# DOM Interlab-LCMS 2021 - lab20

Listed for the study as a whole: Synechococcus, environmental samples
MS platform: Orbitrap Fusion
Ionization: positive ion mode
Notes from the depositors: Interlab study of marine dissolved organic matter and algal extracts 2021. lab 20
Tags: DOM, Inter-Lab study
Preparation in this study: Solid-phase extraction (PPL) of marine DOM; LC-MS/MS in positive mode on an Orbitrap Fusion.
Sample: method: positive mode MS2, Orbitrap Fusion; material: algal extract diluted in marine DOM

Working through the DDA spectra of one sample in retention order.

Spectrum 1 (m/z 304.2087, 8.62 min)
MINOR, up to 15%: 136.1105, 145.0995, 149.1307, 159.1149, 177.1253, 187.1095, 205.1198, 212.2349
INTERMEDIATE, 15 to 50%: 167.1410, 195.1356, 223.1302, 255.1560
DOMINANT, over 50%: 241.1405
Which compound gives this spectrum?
Ion C15H30NO5+, likely [M+NH4]+ of C15H26O5; structure open.
Fragment ions: 145.0995 C11H13+; 149.1307 C11H17+; 159.1149 C12H15+; 167.1410 C11H19O+; 177.1253 C12H17O+; 187.1095 C13H15O+; 195.1356 C12H19O2+; 205.1198 C13H17O2+ loss of C2H13NO3; 223.1302 C13H19O3+ loss of C2H11NO2; 241.1405 C13H21O4+ loss of C2H9NO; 255.1560 C14H23O4+ loss of CH7NO

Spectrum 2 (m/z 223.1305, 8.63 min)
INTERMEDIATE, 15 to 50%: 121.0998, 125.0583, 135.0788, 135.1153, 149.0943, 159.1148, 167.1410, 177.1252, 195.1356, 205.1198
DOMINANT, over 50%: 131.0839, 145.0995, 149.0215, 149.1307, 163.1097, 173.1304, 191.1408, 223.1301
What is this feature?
Ion formula C13H19O3+; adduct and structure open. Possibly formed in the source.
Fragment ions: 121.0998 C9H13+; 125.0583 C7H9O2+ loss of C6H10O; 131.0839 C10H11+ loss of C3H8O3; 135.0788 C9H11O+ loss of C4H8O2; 135.1153 C10H15+ loss of C3H4O3; 145.0995 C11H13+ loss of C2H6O3; 149.0943 C10H13O+ loss of C3H6O2; 149.1307 C11H17+ loss of C2H2O3; 159.1148 C12H15+ loss of CH2O2 + H2O; 163.1097 C11H15O+ loss of C2H4O2; 167.1410 C11H19O+ loss of C2O2; 177.1252 C12H17O+ loss of CH2O2; 195.1356 C12H19O2+ loss of CO; 205.1198 C13H17O2+ loss of H2O; 223.1301 C13H19O3+ (precursor)

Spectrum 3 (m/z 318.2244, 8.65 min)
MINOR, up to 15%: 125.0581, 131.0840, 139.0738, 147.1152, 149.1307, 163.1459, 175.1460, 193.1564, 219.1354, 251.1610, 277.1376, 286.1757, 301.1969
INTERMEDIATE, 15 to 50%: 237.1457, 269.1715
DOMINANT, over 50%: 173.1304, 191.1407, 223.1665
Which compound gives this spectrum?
Ion formula C16H32NO5+; adduct and structure open.
Fragment ions: 125.0581 C7H9O2+; 131.0840 C10H11+; 139.0738 C8H11O2+; 147.1152 C11H15+; 149.1307 C11H17+; 163.1459 C12H19+; 173.1304 C13H17+; 175.1460 C13H19+; 191.1407 C13H19O+; 193.1564 C13H21O+; 219.1354 C14H19O2+ loss of C2H13NO3; 223.1665 C14H23O2+ loss of C2H9NO3; 237.1457 C14H21O3+ loss of C2H11NO2; 251.1610 C15H23O3+ loss of CH9NO2; 269.1715 C15H25O4+ loss of CH7NO; 301.1969 C16H29O5+ loss of NH3

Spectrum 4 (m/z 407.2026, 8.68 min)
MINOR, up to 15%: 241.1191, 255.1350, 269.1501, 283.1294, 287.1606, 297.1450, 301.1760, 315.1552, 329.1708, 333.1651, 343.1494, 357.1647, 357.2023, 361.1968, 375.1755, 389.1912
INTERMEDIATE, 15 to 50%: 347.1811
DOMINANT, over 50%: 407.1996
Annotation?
Ion C22H31O7+, likely [M+H]+ of C22H30O7; structure open.
Fragment ions: 241.1191 C16H17O2+; 255.1350 C17H19O2+; 269.1501 C18H21O2+; 287.1606 C18H23O3+; 297.1450 C19H21O3+; 301.1760 C19H25O3+; 315.1552 C19H23O4+ loss of C3H8O3; 329.1708 C20H25O4+ loss of C2H6O3; 333.1651 C19H25O5+ loss of C3H6O2; 343.1494 C20H23O5+ loss of C2H8O2; 347.1811 C20H27O5+ loss of C2H4O2; 357.1647 C21H25O5+ loss of CH6O2; 361.1968 C21H29O5+ loss of CH2O2; 375.1755 C21H27O6+ loss of CH4O; 389.1912 C22H29O6+ loss of H2O; 407.1996 C22H31O7+ (precursor)

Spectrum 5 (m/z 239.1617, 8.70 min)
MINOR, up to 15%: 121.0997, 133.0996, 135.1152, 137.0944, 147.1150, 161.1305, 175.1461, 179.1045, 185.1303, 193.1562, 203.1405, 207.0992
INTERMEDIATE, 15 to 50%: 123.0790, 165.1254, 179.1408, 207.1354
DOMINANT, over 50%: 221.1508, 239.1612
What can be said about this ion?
Ion formula C14H23O3+; adduct and structure open.
Fragment ions: 121.0997 C9H13+; 123.0790 C8H11O+; 133.0996 C10H13+; 135.1152 C10H15+; 137.0944 C9H13O+; 147.1150 C11H15+ loss of C3H8O3; 161.1305 C12H17+ loss of C2H6O3; 165.1254 C11H17O+ loss of C3H6O2; 175.1461 C13H19+ loss of CH2O2 + H2O; 179.1045 C11H15O2+ loss of C3H8O; 179.1408 C12H19O+ loss of C2H4O2; 185.1303 C14H17+ loss of 3 H2O; 193.1562 C13H21O+ loss of CH2O2; 203.1405 C14H19O+ loss of 2 H2O; 207.1354 C13H19O2+ loss of CH4O; 221.1508 C14H21O2+ loss of H2O; 239.1612 C14H23O3+ (precursor)

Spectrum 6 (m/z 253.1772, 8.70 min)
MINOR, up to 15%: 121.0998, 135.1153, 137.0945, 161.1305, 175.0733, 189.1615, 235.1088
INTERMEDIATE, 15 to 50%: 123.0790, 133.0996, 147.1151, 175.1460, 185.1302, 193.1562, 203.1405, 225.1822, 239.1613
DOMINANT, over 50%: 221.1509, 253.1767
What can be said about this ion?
Ion formula C15H25O3+; adduct and structure open.
Fragment ions: 121.0998 C9H13+; 123.0790 C8H11O+; 133.0996 C10H13+; 135.1153 C10H15+; 137.0945 C9H13O+; 147.1151 C11H15+; 161.1305 C12H17+ loss of C3H8O3; 175.1460 C13H19+ loss of C2H6O3; 185.1302 C14H17+ loss of CH8O3; 189.1615 C14H21+ loss of CH2O2 + H2O; 193.1562 C13H21O+ loss of C2H4O2; 203.1405 C14H19O+ loss of CH6O2; 221.1509 C14H21O2+ loss of CH4O; 225.1822 C14H25O2+ loss of CO; 239.1613 C14H23O3+ loss of CH2; 253.1767 C15H25O3+ (precursor)

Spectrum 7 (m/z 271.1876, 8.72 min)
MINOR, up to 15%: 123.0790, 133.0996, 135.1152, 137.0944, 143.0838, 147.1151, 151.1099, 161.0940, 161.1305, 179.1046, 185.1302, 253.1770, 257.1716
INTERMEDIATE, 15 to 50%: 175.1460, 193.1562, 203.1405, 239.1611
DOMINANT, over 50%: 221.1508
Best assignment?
Ion C15H27O4+, likely [M+H]+ of C15H26O4; structure open.
Fragment ions: 123.0790 C8H11O+; 133.0996 C10H13+; 137.0944 C9H13O+; 151.1099 C10H15O+; 161.1305 C12H17+; 175.1460 C13H19+ loss of C2H8O4; 185.1302 C14H17+ loss of CH10O4; 193.1562 C13H21O+ loss of C2H6O3; 203.1405 C14H19O+ loss of CH8O3; 221.1508 C14H21O2+ loss of CH6O2; 239.1611 C14H23O3+ loss of CH4O; 257.1716 C14H25O4+ loss of CH2

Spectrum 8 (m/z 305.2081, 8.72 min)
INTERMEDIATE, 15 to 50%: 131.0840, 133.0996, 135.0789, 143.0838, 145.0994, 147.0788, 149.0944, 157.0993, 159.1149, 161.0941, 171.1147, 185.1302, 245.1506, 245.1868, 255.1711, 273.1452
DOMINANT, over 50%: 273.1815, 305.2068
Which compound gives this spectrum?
Ion formula C19H29O3+; adduct and structure open.
Fragment ions: 131.0840 C10H11+; 133.0996 C10H13+; 135.0789 C9H11O+; 143.0838 C11H11+; 145.0994 C11H13+; 147.0788 C10H11O+; 149.0944 C10H13O+; 157.0993 C12H13+; 159.1149 C12H15+; 161.0941 C11H13O+; 171.1147 C13H15+; 185.1302 C14H17+; 245.1506 C16H21O2+ loss of C3H8O; 245.1868 C17H25O+ loss of C2H4O2; 255.1711 C18H23O+ loss of CH6O2; 273.1815 C18H25O2+ loss of CH4O; 305.2068 C19H29O3+ (precursor)
